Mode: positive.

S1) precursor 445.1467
vs (50-100%):
445.148 [C21H26NaO9+ (precursor)]
m (5-20%):
248.066 [C11H13NaO5+•] 415.137 [C20H24NaO8+ loss of CH2O]
w (0-5%):
123.044 [C7H7O2+] 151.039 [C8H7O3+] 163.039 [C9H7O3+] 218.056 [C10H11NaO4+•] 219.064 [C10H12NaO4+] 249.074 [C11H14NaO5+] 428.149
Ion C21H26NaO9+, likely [M+Na]+ of C21H26O9; structure open. It comes off at 2.7 min.
Candidates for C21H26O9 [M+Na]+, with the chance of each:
  COc1cc(C(O)C(CO)Oc2c(OC)cc(C(=O)CCO)cc2OC)ccc1O: 0.51
  something else: 0.49

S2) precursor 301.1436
vs (50-100%):
123.044 [C7H7O2+]
m (5-20%):
107.049 [C7H7O+] 111.044 [C6H7O2+] 153.128 [C10H17O+] 163.112 [C11H15O+] 173.096 [C12H13O+] 181.122 [C11H17O2+] 191.107 [C12H15O2+] 227.128 283.132 [C18H19O3+ loss of H2O]
w (0-5%):
133.065 [C9H9O+] 137.060 149.060 [C9H9O2+] 175.075 [C11H11O2+]
The ion is C18H21O4+. It comes off at 3.0 min.

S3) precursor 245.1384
vs (50-100%):
121.101 [C9H13+] 139.112 [C9H15O+] 245.137 [C12H21O5+ (precursor)]
s (20-50%):
93.070 [C7H9+] 135.117 [C10H15+] 145.101 [C11H13+] 159.117 163.112 [C11H15O+ loss of CH6O4] 173.060 181.122 [C11H17O2+ loss of CH2O2 + H2O] 199.189 201.055 227.128 [C12H19O4+ loss of H2O]
m (5-20%):
81.070 [C6H9+]
Ion C12H21O5+, likely [M+H]+ of C12H20O5; structure open. It comes off at 3.0 min.
Candidates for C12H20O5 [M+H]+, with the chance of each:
  Pandangolide 1a, CC1CCCCCC(O)C(=O)C(O)CC(=O)O1: 0.09
  6-[5-(carboxymethyl)oxolan-2-yl]hexanoic acid, O=C(O)CCCCCC1CCC(CC(=O)O)O1: 0.05
  O=C(O)CCCCCCCC1OC(=O)CC1O: 0.03
  something else: 0.83

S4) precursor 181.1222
vs (50-100%):
95.049 [C6H7O+ loss of C5H10O] 111.080 [C7H11O+ loss of C4H6O] 121.101 [C9H13+ loss of C2H4O2] 163.112 [C11H15O+ loss of H2O] 181.122 [C11H17O2+ (precursor)]
s (20-50%):
67.055 [C5H7+] 79.054 [C6H7+] 83.049 [C5H7O+ loss of C6H10O] 93.070 [C7H9+ loss of C4H8O2] 107.086 [C8H11+ loss of C3H6O2] 135.117 [C10H15+ loss of CH2O2] 145.101 [C11H13+ loss of 2 H2O] 163.076
m (5-20%):
81.070 [C6H9+]
The ion is C11H17O2+. It comes off at 3.2 min.

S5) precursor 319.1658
vs (50-100%):
148.076 [C9H10NO+] 166.086 [C9H12NO2+] 194.081 [C10H12NO3+]
s (20-50%):
273.160 [C16H21N2O2+ loss of CH2O2]
m (5-20%):
124.076 [C7H10NO+] 231.149 [C14H19N2O+ loss of C3H4O3] 291.170 [C16H23N2O3+ loss of CO] 301.155 [C17H21N2O3+ loss of H2O]
w (0-5%):
106.065 134.060 149.084 176.070 [C10H10NO2+] 259.144 283.144
Ion C17H23N2O4+, likely [M+H]+ of C17H22N2O4; structure open. It comes off at 3.2 min.

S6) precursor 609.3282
vs (50-100%):
466.234 [C26H32N3O5+]
s (20-50%):
359.161 [C19H23N2O5+] 467.242
m (5-20%):
89.060 180.103 [C10H14NO2+] 299.139 [C17H19N2O3+] 301.156 331.165 [C18H23N2O4+] 343.165 [C19H23N2O4+] 344.172 [C19H24N2O4+•] 394.214 468.247 485.249 591.320 [C33H43N4O6+ loss of H2O]
Ion C33H45N4O7+, likely [M+H]+ of C33H44N4O7; structure open. Likely class: Tetrapyrroles and derivatives. It comes off at 3.3 min.

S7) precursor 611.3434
vs (50-100%):
344.173 [C19H24N2O4+•] 468.249 [C26H34N3O5+]
s (20-50%):
301.155 [C17H21N2O3+] 343.167 [C19H23N2O4+] 593.330
m (5-20%):
59.008 107.049 [C7H7O+] 124.988 136.878 180.102 [C10H14NO2+] 289.155 [C16H21N2O3+] 300.047 303.171 [C17H23N2O3+] 329.148 [C15H23NO7+•]
Ion C33H47N4O7+, likely [M+H]+ of C33H46N4O7; structure open. Likely class: Tetrapyrroles and derivatives. It comes off at 3.3 min.

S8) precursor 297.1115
vs (50-100%):
123.044 [C7H7O2+] 149.060 [C9H9O2+]
s (20-50%):
133.065 [C9H9O+] 297.110 [C18H17O4+ (precursor)]
m (5-20%):
107.049 [C7H7O+] 121.065 [C8H9O+] 187.075 [C12H11O2+] 261.091 [C18H13O2+ loss of 2 H2O] 279.100
w (0-5%):
81.070 [C6H9+] 145.064 159.080 [C11H11O+] 161.060 [C10H9O2+] 175.075 [C11H11O2+]
The ion is C18H17O4+. It comes off at 3.4 min.

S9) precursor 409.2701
vs (50-100%):
237.160 [C13H21N2O2+] 409.269 [C22H37N2O5+ (precursor)]
s (20-50%):
219.150 [C13H19N2O+]
m (5-20%):
107.049 [C7H7O+] 191.154 [C12H19N2+]
w (0-5%):
145.065 173.060 187.111 215.068 217.082 255.091 257.045 319.170 391.198
Formula C22H36N2O5 ([M+H]+), rings plus double bonds: 6. No structure assigned. It comes off at 3.5 min.

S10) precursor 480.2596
vs (50-100%):
107.049 [C7H7O+]
s (20-50%):
189.128 [C13H17O+] 283.169 [C19H23O2+]
m (5-20%):
85.028 [C4H5O2+] 133.065 [C9H9O+] 147.081 [C10H11O+]
w (0-5%):
69.034 73.029 89.060 145.050 214.221 217.081 287.140 299.140
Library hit: 2-[1,7-bis(4-hydroxyphenyl)heptan-3-yloxy]-6-(hydroxymethyl)oxane-3,4,5-triol; C25H34O8; [M+NH4]+; OCC1OC(OC(CCCCc2ccc(O)cc2)CCc2ccc(O)cc2)C(O)C(O)C1O. No standard was run, so an isomer is possible. (Phenylpropanoids and polyketides > Diarylheptanoids). It comes off at 3.5 min.

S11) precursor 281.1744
vs (50-100%):
127.112 [C8H15O+] 211.075 281.176 [C16H25O4+ (precursor)]
s (20-50%):
71.049 [C4H7O+] 155.107 [C9H15O2+] 177.091 [C11H13O2+] 195.101 [C11H15O3+ loss of C5H10O] 245.154 [C16H21O2+ loss of 2 H2O] 263.165 [C16H23O3+ loss of H2O]
m (5-20%):
135.081 [C9H11O+] 151.112 [C10H15O+] 159.080 197.060 225.092
The ion is C16H25O4+. It comes off at 3.5 min.

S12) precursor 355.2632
vs (50-100%):
355.263 [C24H35O2+ (precursor)]
m (5-20%):
81.070 [C6H9+] 93.070 [C7H9+] 95.086 [C7H11+] 105.070 [C8H9+] 107.086 [C8H11+] 133.101 [C10H13+] 145.101 [C11H13+] 147.117 [C11H15+] 159.117 [C12H15+] 173.133 [C13H17+] 213.164 [C16H21+] 319.243 [C24H31+ loss of 2 H2O] 337.253 [C24H33O+ loss of H2O]
The ion is C24H35O2+. Likely class: Steroids and steroid derivatives. It comes off at 3.5 min.

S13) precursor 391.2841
vs (50-100%):
149.023 [C8H5O3+] 235.094 355.263 [C24H35O2+ loss of 2 H2O]
s (20-50%):
133.102 [C10H13+] 337.255
m (5-20%):
95.086 [C7H11+] 105.070 [C8H9+] 107.086 [C8H11+] 109.065 [C7H9O+] 119.087 [C9H11+] 147.117 [C11H15+] 275.127 319.242 [C24H31+ loss of H8O4] 373.200
The ion is C24H39O4+. Likely class: Steroids and steroid derivatives. It comes off at 3.5 min.

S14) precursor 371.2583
vs (50-100%):
307.242 [C23H31+ loss of CH2O2 + H2O] 353.248 [C24H33O2+ loss of H2O] 371.259 [C24H35O3+ (precursor)]
s (20-50%):
197.132 [C15H17+] 243.138 [C16H19O2+] 325.253 [C23H33O+ loss of CH2O2]
m (5-20%):
95.086 [C7H11+] 145.101 [C11H13+] 147.117 [C11H15+] 199.148 [C15H19+] 211.149 [C16H19+] 213.164 [C16H21+] 225.164 [C17H21+] 335.236 [C24H31O+ loss of 2 H2O]
The ion is C24H35O3+. Likely class: Steroids and steroid derivatives. It comes off at 3.6 min.

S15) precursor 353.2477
vs (50-100%):
353.247 [C24H33O2+ (precursor)]
s (20-50%):
243.138 [C16H19O2+] 307.242 [C23H31+ loss of CH2O2]
m (5-20%):
81.070 [C6H9+] 109.101 [C8H13+] 145.101 [C11H13+] 147.117 [C11H15+] 157.101 [C12H13+] 159.117 [C12H15+] 161.133 [C12H17+] 197.132 [C15H17+] 199.149 [C15H19+] 211.148 [C16H19+] 335.237 [C24H31O+ loss of H2O]
The ion is C24H33O2+. Likely class: Steroids and steroid derivatives. Co-elutes with S14, which gives this ion as a fragment: possibly formed in the source. It comes off at 3.6 min.

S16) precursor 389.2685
vs (50-100%):
307.242 [C23H31+ loss of CH6O4] 353.248 [C24H33O2+ loss of 2 H2O]
s (20-50%):
185.133 [C14H17+] 197.132 [C15H17+] 243.138 [C16H19O2+] 325.253 [C23H33O+ loss of CH2O2 + H2O] 335.237 [C24H31O+ loss of 3 H2O] 371.259 [C24H35O3+ loss of H2O] 389.273 [C24H37O4+ (precursor)]
m (5-20%):
145.101 [C11H13+] 147.117 [C11H15+] 159.117 [C12H15+] 199.149 [C15H19+] 317.225
The ion is C24H37O4+. Likely class: Steroids and steroid derivatives. It comes off at 3.6 min.

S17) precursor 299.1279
vs (50-100%):
107.049 [C7H7O+ from *Cc1cccc(O)c1] 123.044 133.065 [C9H9O+]
s (20-50%):
263.107 [C18H15O2+ loss of 2 H2O]
m (5-20%):
121.065 [C8H9O+] 145.065 [C10H9O+] 149.060 [C9H9O2+] 189.128 235.112 [C17H15O+ loss of CH2O2 + H2O] 245.096 [C18H13O+ loss of 3 H2O] 281.117 [C18H17O3+ loss of H2O] 299.130 [C18H19O4+ (precursor)]
w (0-5%):
147.081 [C10H11O+] 159.081 [C11H11O+]
C18H18O4, seen as [M+H]+. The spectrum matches Enterolactone, O=C1OCC(Cc2cccc(O)c2)C1Cc1cccc(O)c1 (MSI level 2). (Lignans, neolignans and related compounds / Furanoid lignans). It comes off at 3.7 min.

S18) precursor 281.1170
vs (50-100%):
133.065 [C9H9O+]
s (20-50%):
281.116 [C18H17O3+ (precursor)]
m (5-20%):
107.049 [C7H7O+] 149.060 [C9H9O2+] 245.096 [C18H13O+ loss of 2 H2O] 263.107 [C18H15O2+ loss of H2O]
w (0-5%):
71.050 81.070 105.034 [C7H5O+] 105.070 123.080 201.034 241.065 260.099
The ion is C18H17O3+. It comes off at 3.7 min.

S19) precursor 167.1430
vs (50-100%):
149.133 [C11H17+ loss of H2O] 167.143 [C11H19O+ (precursor)]
s (20-50%):
69.070 [C5H9+ loss of C6H10O] 81.070 [C6H9+ loss of C5H10O] 83.086 [C6H11+ loss of C5H8O] 93.070 [C7H9+ loss of C4H10O] 95.086 [C7H11+ loss of C4H8O] 107.086 [C8H11+ loss of C3H8O]
m (5-20%):
55.055 [C4H7+] 84.960 97.065 [C6H9O+ loss of C5H10] 109.101 [C8H13+ loss of C3H6O] 111.080 [C7H11O+ loss of C4H8] 121.101 [C9H13+ loss of C2H6O]
The ion is C11H19O+. It comes off at 3.8 min.

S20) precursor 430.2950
vs (50-100%):
149.060 [C9H9O2+] 337.253 [C24H33O+ loss of C2H7NO3] 412.285 [C26H38NO3+ loss of H2O]
s (20-50%):
76.040 [C2H6NO2+] 89.060 158.081 [C7H12NO3+] 209.133 [C16H17+] 288.181 319.242 [C24H31+] 430.299 [C26H40NO4+ (precursor)]
m (5-20%):
193.086 [C11H13O3+] 199.148 [C15H19+] 213.164 [C16H21+] 227.143 [C16H19O+]
The ion is C26H40NO4+. Likely class: Steroids and steroid derivatives. It comes off at 3.9 min.

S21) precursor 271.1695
vs (50-100%):
143.086 [C11H11+] 235.148 [C18H19+ loss of 2 H2O]
s (20-50%):
170.109 [C13H14+•] 253.159 [C18H21O+ loss of H2O]
m (5-20%):
95.086 [C7H11+] 123.080 [C8H11O+] 145.101 [C11H13+] 157.101 [C12H13+] 169.101 [C13H13+] 171.117 [C13H15+] 193.101 [C15H13+ loss of C3H10O2] 209.132 [C16H17+ loss of C2H6O2] 211.148 [C16H19+ loss of C2H4O2] 225.164 [C17H21+ loss of CH2O2]
The ion is C18H23O2+. It comes off at 4.0 min.

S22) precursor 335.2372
vs (50-100%):
209.133 [C16H17+] 227.143 [C16H19O+] 317.227 [C24H29+ loss of H2O] 335.236 [C24H31O+ (precursor)]
s (20-50%):
253.159 [C18H21O+ loss of C6H10] 321.100
m (5-20%):
85.065 [C5H9O+] 95.086 [C7H11+] 183.117 [C14H15+] 223.148 [C17H19+] 235.148 [C18H19+] 291.211 [C22H27+ loss of C2H4O] 292.097 320.092
Best ion formula, uncertain: C24H31O+. It comes off at 4.0 min.

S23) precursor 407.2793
vs (50-100%):
353.248 [C24H33O2+ loss of 3 H2O]
s (20-50%):
243.138 307.242 [C23H31+] 335.237 [C24H31O+ loss of H8O4] 371.259 [C24H35O3+ loss of 2 H2O]
m (5-20%):
145.101 [C11H13+] 147.117 [C11H15+] 161.133 [C12H17+] 197.133 [C15H17+] 199.148 [C15H19+] 213.164 [C16H21+] 245.154 [C16H21O2+] 271.170 389.268 [C24H37O4+ loss of H2O]
3-alpha-7-beta-12-keto, C24H38O5, [M+H]+, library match (level 2). SMILES C1C(O)CCC2(C)C1CC(O)C1C2CC(=O)C2(C)C(C(C)CCC(=O)O)CCC12. Compound class: Steroids and steroid derivatives. It comes off at 4.0 min.

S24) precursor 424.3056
vs (50-100%):
353.248 [C24H33O2+ loss of H9NO3]
s (20-50%):
95.086 [C7H11+] 271.169 335.237 [C24H31O+ loss of H11NO4] 371.258 [C24H35O3+ loss of 2 H2O + NH3]
m (5-20%):
81.070 [C6H9+] 89.060 121.102 [C9H13+] 235.129 236.133 245.154 253.159 317.226 389.270 [C24H37O4+ loss of H2O + NH3]
Ion C24H42NO5+, likely [M+NH4]+ of C24H38O5; structure open. Likely class: Steroids and steroid derivatives. It comes off at 4.0 min.
Candidates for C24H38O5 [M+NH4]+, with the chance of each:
  7-Ketodeoxycholic acid, CC(CCC(=O)O)C1CCC2C3C(=O)CC4CC(O)CCC4(C)C3CC(O)C12C: 0.36
  3-alpha-7-beta-12-keto, CC(CCC(=O)O)C1CCC2C3C(O)CC4CC(O)CCC4(C)C3CC(=O)C12C: 0.20
  3beta,7alpha,12alpha-Trihydroxychol-5-en-24-oic Acid, CC(CCC(=O)O)C1CCC2C3C(O)C=C4CC(O)CCC4(C)C3CC(O)C12C: 0.07
  3-Dehydrocholic acid, CC(CCC(=O)O)C1CCC2C3C(O)CC4CC(=O)CCC4(C)C3CC(O)C12C: 0.04
  something else: 0.33

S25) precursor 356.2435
vs (50-100%):
356.243 [C19H34NO5+ (precursor)]
s (20-50%):
328.249 [C18H34NO4+ loss of CO] 338.232 [C19H32NO4+ loss of H2O]
m (5-20%):
184.134 [C10H18NO2+] 292.227 [C18H30NO2+ loss of CH2O2 + H2O] 310.238 [C18H32NO3+ loss of CH2O2] 320.222 [C19H30NO3+ loss of 2 H2O]
w (0-5%):
67.055 [C5H7+] 81.070 [C6H9+] 93.070 [C7H9+] 109.101 [C8H13+] 154.123 [C9H16NO+] 166.122 [C10H16NO+] 302.211 [C19H28NO2+ loss of 3 H2O]
The ion is C19H34NO5+. It comes off at 4.1 min.

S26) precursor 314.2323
vs (50-100%):
314.233 [C17H32NO4+ (precursor)]
s (20-50%):
60.045 [C2H6NO+] 142.123 [C8H16NO+] 158.118 [C8H16NO2+] 296.223
m (5-20%):
69.070 [C5H9+] 81.070 [C6H9+] 95.086 [C7H11+] 97.101 [C7H13+] 109.101 [C8H13+] 140.107 [C8H14NO+] 278.214 284.222 [C16H30NO3+ loss of CH2O] 296.259
The ion is C17H32NO4+. It comes off at 4.1 min.

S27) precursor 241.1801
vs (50-100%):
71.086 [C5H11+] 99.081 [C6H11O+] 107.086 [C8H11+] 125.096 [C8H13O+]
m (5-20%):
69.070 [C5H9+] 81.070 [C6H9+] 83.049 [C5H7O+] 93.070 [C7H9+] 95.086 [C7H11+] 121.101 [C9H13+] 139.112 [C9H15O+] 143.107 [C8H15O2+ loss of C6H10O] 185.132 223.170 [C14H23O2+ loss of H2O]
Ion C14H25O3+, likely [M+H]+ of C14H24O3; structure open. It comes off at 4.1 min.

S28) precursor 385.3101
vs (50-100%):
149.060 [C9H9O2+] 385.310 [C26H41O2+ (precursor)]
s (20-50%):
105.034 [C7H5O+]
m (5-20%):
81.070 [C6H9+] 83.086 [C6H11+] 95.086 [C7H11+] 97.101 [C7H13+] 107.085 [C8H11+] 123.117 [C9H15+] 129.091 [C7H13O2+] 133.101 [C10H13+] 145.101 [C11H13+] 159.117 [C12H15+] 161.133 [C12H17+]
The ion is C26H41O2+. It comes off at 4.2 min.

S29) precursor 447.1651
vs (50-100%):
149.060 [C9H9O2+]
s (20-50%):
149.024 [C8H5O3+]
m (5-20%):
89.060 [C4H9O2+] 105.034 [C7H5O+] 193.086 [C11H13O3+]
w (0-5%):
107.086 193.050 322.202 331.086 447.169 [C23H27O9+ (precursor)]
Best ion formula, uncertain: C23H27O9+. Likely class: Benzene and substituted derivatives. It comes off at 4.2 min.

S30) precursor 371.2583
vs (50-100%):
371.259 [C24H35O3+ (precursor)]
s (20-50%):
353.248 [C24H33O2+ loss of H2O]
m (5-20%):
159.117 [C12H15+] 335.237 [C24H31O+ loss of 2 H2O]
w (0-5%):
95.086 [C7H11+] 101.060 [C5H9O2+] 145.101 [C11H13+] 157.101 [C12H13+] 197.133 [C15H17+] 199.148 [C15H19+] 211.148 [C16H19+] 225.164 [C17H21+] 259.170 [C17H23O2+] 283.206 [C20H27O+ loss of C4H8O2]
The ion is C24H35O3+. Likely class: Steroids and steroid derivatives. It comes off at 4.2 min.

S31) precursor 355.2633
vs (50-100%):
355.263 [C24H35O2+ (precursor)]
m (5-20%):
81.070 [C6H9+] 95.085 [C7H11+] 105.070 [C8H9+] 107.085 [C8H11+] 119.086 [C9H11+] 133.101 [C10H13+] 145.101 [C11H13+] 147.117 [C11H15+] 159.117 [C12H15+] 199.148 [C15H19+] 213.164 [C16H21+] 227.179 [C17H23+] 245.154 [C16H21O2+]
The ion is C24H35O2+. Likely class: Steroids and steroid derivatives. It comes off at 4.2 min.

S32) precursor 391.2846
vs (50-100%):
355.263 [C24H35O2+ loss of 2 H2O]
m (5-20%):
81.070 [C6H9+] 95.086 [C7H11+] 107.086 [C8H11+] 145.101 [C11H13+] 147.117 [C11H15+] 159.117 [C12H15+] 161.133 [C12H17+] 213.164 [C16H21+] 245.154 [C16H21O2+] 309.258 [C23H33+ loss of CH6O4] 319.242 [C24H31+ loss of H8O4] 337.253 [C24H33O+ loss of 3 H2O] 373.274 [C24H37O3+ loss of H2O]
Level 2: cholic acid | C24H40O5 | [M+H-H2O]+ | CC(CCC(=O)O)C1CCC2C3C(O)CC4CC(O)CCC4(C)C3CC(O)C12C. (Lipids and lipid-like molecules / Steroids and steroid derivatives). It comes off at 4.2 min.

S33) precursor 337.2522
vs (50-100%):
209.133 [C16H17+] 227.143 [C16H19O+] 319.242 [C24H31+ loss of H2O] 337.255 [C24H33O+ (precursor)]
m (5-20%):
85.064 [C5H9O+] 183.117 [C14H15+] 199.148 [C15H19+] 223.148 [C17H19+] 293.227 [C22H29+ loss of C2H4O]
w (0-5%):
171.117 [C13H15+] 211.148 [C16H19+] 225.164 [C17H21+] 237.164 [C18H21+] 322.103
Best ion formula, uncertain: C24H33O+. It comes off at 4.2 min.

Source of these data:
Organism or sample type: Homo sapiens
Mass spectrometer: Q Exactive
Method: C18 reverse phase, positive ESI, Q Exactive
Clinical group: Staphylococcus aureus device infection
Extract: ethanol-water (9:1)
Material: feces swab
Treatment: bacteriophage therapy with antibiotics
Time: day 22
Study: Bacteriophage
MassIVE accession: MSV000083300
